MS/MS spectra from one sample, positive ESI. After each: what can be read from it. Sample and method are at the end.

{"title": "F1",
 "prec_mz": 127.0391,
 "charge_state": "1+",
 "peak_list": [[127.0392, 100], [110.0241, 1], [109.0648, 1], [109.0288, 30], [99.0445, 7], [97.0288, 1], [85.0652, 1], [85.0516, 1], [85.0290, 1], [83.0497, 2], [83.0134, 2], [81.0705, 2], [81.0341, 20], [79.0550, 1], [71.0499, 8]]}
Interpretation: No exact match. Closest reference: 3,4-dihydroxyphenylglycol, OCC(O)c1ccc(O)c(O)c1 ([M+H-H2O]+ 153.0546), shifted by -26.0157 (-C2H2). (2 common, 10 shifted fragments) That gives C6H7O3+. The formula is firmer than the structure. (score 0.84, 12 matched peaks). It comes off at 6.5 min.

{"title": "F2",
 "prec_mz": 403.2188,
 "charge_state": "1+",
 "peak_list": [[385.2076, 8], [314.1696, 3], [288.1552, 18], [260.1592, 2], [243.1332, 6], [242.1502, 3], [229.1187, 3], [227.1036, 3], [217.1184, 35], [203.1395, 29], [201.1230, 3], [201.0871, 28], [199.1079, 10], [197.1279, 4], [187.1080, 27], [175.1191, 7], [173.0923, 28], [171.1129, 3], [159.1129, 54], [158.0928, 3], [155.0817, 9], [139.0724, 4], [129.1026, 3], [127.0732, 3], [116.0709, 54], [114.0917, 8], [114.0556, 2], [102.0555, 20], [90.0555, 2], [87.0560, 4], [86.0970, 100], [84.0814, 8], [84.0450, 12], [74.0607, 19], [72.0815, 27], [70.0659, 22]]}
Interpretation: Ion C17H31N4O7+, likely [M+H]+ of C17H30N4O7; structure open. It comes off at 6.5 min.
Structure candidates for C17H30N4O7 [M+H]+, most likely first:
- CC(C)C(NC(=O)C(N)CO)C(=O)NC(C(=O)N1CCCC1C(=O)O)C(C)O (in silico) (0.07)
- CC(C)C(N)C(=O)NC(CO)C(=O)NC(C(=O)N1CCCC1C(=O)O)C(C)O (in silico) (0.05)
- CCC(C)C(NC(=O)C(CO)NC(=O)C(N)CO)C(=O)N1CCCC1C(=O)O (0.04)
- not listed (0.84)

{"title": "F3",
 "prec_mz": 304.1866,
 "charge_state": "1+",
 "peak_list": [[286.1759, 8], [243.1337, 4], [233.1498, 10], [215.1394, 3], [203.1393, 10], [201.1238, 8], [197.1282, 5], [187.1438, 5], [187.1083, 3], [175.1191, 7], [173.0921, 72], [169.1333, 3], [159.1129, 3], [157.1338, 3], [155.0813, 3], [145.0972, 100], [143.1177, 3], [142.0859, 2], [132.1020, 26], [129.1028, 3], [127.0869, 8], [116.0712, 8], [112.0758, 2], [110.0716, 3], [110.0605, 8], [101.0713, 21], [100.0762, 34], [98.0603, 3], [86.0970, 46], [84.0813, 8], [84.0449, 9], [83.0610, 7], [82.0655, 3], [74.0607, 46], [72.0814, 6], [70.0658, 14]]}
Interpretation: Fragment formulas: 173.0921 C7H13N2O3+, 145.0972 C6H13N2O2+, 86.0970 C5H12N+. Ion C13H26N3O5+, likely [M+H]+ of C13H25N3O5; structure open. Likely class: Polypeptides. It comes off at 6.6 min.
Structure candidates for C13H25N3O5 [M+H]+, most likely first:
- Ala-Thr-Leu, CC(C)CC(NC(=O)C(NC(=O)C(C)N)C(C)O)C(=O)O (0.11)
- Thr-Ala-Leu, CC(C)CC(NC(=O)C(C)NC(=O)C(N)C(C)O)C(=O)O (0.06)
- Ala-Thr-Ile, CCC(C)C(NC(=O)C(NC(=O)C(C)N)C(C)O)C(=O)O (0.04)
- not listed (0.79)

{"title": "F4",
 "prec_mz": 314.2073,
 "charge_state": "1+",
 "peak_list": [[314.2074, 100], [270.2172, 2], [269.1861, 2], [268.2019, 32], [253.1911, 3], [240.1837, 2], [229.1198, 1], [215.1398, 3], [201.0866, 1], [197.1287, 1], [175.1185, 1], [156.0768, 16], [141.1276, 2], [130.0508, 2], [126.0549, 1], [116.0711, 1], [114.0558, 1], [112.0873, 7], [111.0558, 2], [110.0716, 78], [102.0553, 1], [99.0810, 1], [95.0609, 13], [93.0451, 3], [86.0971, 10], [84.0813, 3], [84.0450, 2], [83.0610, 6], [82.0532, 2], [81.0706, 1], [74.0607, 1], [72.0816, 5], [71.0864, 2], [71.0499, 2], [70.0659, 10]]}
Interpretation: Peaks explained: 268.2019 C14H26N3O2+, 156.0768 C6H10N3O2+, 110.0716 C5H8N3+. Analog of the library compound (CCCCCCCCC(=O)NC(Cc1c[nH]cn1)C(=O)O); mass difference +18.0106, +H2O. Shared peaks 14, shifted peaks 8. That gives C15H28N3O4+. Probably water added: a hydrated form, or a less dehydrated ion of the same compound; the site is not known. Treat the relationship as a lead only. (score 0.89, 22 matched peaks). It comes off at 6.6 min.

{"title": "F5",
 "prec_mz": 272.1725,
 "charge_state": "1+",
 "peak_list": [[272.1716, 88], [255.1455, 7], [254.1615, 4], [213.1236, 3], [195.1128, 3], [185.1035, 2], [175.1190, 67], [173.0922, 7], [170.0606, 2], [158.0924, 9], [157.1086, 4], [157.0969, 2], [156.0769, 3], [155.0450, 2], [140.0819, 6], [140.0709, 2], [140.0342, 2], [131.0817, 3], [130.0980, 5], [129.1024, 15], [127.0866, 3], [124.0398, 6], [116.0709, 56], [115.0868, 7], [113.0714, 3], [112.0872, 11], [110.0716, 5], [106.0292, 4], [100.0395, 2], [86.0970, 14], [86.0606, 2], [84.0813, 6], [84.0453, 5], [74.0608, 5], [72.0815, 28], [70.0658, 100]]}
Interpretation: Ion C11H22N5O3+, likely [M+H]+ of C11H21N5O3; structure open. Likely class: Carboxylic acids and derivatives. It comes off at 6.7 min.

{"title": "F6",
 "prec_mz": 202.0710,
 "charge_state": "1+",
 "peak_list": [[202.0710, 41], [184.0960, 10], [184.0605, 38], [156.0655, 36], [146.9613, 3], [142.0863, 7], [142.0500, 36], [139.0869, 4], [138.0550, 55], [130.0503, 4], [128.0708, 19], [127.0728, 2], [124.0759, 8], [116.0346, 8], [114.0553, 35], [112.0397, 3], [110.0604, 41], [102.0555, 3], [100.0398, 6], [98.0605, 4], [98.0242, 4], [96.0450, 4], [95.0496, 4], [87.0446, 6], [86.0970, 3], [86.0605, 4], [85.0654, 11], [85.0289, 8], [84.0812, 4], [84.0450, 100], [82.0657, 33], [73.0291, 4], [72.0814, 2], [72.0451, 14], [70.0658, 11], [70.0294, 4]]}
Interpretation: The ion is C8H12NO5+. It comes off at 6.7 min.

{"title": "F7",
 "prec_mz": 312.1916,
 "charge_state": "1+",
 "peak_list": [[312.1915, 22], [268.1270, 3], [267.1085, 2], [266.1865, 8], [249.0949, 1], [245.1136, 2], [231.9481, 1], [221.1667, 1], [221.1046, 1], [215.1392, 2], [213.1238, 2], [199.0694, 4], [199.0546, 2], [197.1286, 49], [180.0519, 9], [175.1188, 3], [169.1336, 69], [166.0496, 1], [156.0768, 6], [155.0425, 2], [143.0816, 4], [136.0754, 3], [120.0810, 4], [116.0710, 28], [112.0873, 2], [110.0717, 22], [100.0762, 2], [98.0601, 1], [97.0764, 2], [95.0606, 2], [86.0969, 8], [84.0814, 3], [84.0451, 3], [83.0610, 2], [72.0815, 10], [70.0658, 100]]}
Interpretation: Ion C15H26N3O4+, likely [M+H]+ of C15H25N3O4; structure open. It comes off at 6.7 min.
Structure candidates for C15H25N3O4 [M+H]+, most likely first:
- Pro-Val-Pro, CC(C)C(NC(=O)C1CCCN1)C(=O)N1CCCC1C(=O)O (0.30)
- Val-pro-pro, CC(C)C(N)C(=O)N1CCCC1C(=O)N1CCCC1C(=O)O (0.12)
- not listed (0.58)

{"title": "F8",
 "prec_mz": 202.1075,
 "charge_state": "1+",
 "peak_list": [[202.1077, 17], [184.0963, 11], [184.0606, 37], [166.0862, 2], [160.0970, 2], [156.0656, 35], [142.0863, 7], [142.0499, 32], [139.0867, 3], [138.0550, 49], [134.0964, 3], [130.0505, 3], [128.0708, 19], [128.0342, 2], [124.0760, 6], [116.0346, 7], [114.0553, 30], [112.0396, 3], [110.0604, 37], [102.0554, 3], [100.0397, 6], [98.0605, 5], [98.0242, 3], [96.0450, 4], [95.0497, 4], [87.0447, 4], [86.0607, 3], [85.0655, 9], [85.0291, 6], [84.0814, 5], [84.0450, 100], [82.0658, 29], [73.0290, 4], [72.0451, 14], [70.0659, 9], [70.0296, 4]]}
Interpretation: The ion is C9H16NO4+. It comes off at 6.7 min.

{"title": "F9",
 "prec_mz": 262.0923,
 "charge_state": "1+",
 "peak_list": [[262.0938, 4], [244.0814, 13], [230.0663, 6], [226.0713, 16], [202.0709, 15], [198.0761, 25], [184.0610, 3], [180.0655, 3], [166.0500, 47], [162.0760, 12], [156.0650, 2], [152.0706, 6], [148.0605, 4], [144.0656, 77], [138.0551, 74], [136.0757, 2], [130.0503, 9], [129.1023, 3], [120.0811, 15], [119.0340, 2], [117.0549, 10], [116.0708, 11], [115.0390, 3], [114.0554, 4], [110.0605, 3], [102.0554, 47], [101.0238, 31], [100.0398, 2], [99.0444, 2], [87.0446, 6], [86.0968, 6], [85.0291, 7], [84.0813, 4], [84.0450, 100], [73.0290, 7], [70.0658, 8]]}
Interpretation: The ion is C10H16NO7+. It comes off at 6.7 min.

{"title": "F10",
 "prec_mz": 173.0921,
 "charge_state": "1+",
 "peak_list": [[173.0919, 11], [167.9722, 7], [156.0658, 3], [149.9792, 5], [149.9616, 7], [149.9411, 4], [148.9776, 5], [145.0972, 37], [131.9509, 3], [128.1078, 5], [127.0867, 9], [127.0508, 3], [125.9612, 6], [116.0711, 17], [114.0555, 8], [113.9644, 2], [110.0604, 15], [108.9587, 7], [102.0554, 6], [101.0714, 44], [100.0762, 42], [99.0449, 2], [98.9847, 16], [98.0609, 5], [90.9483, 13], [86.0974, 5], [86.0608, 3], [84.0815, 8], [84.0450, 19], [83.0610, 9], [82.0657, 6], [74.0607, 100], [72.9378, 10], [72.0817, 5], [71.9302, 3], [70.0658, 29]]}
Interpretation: The ion is C7H13N2O3+. It comes off at 6.8 min.

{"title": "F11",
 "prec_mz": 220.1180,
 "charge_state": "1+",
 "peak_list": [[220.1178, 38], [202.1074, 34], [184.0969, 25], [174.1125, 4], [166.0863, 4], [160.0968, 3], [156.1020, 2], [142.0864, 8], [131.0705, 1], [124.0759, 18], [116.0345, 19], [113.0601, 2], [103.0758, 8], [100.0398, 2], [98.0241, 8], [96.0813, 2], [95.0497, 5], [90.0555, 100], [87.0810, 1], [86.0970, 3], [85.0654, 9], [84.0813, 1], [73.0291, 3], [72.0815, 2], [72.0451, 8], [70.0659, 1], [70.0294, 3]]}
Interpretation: Level 2: pantothenic acid | C9H17NO5 | [M+H]+ | CC(C)(CO)C(O)C(=O)NCCC(=O)O. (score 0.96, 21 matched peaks). It comes off at 6.8 min.

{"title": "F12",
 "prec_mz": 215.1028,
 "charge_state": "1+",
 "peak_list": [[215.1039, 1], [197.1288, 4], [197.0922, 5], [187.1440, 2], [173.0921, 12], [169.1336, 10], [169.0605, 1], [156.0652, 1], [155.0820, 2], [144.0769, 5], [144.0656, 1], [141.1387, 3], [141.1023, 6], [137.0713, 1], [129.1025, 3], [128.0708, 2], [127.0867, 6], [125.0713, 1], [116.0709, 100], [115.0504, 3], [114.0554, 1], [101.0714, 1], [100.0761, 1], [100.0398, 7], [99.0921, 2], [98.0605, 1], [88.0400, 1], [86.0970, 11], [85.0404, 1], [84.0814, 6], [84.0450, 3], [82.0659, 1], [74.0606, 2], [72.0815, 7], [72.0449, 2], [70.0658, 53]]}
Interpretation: Ion C9H15N2O4+, likely [M+H]+ of C9H14N2O4; structure open. Likely class: Carboxylic acids and derivatives. It comes off at 6.8 min.
Structure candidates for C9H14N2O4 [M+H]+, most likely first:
- 1-(2-acetamidoacetyl)pyrrolidine-2-carboxylic acid, CC(=O)NCC(=O)N1CCCC1C(=O)O (0.39)
- not listed (0.61)

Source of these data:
Sample origin: Streptomyces clavuligerus
Run details: strain: ATCC 27064
Data set: Streptomyces clavuligerus Lab
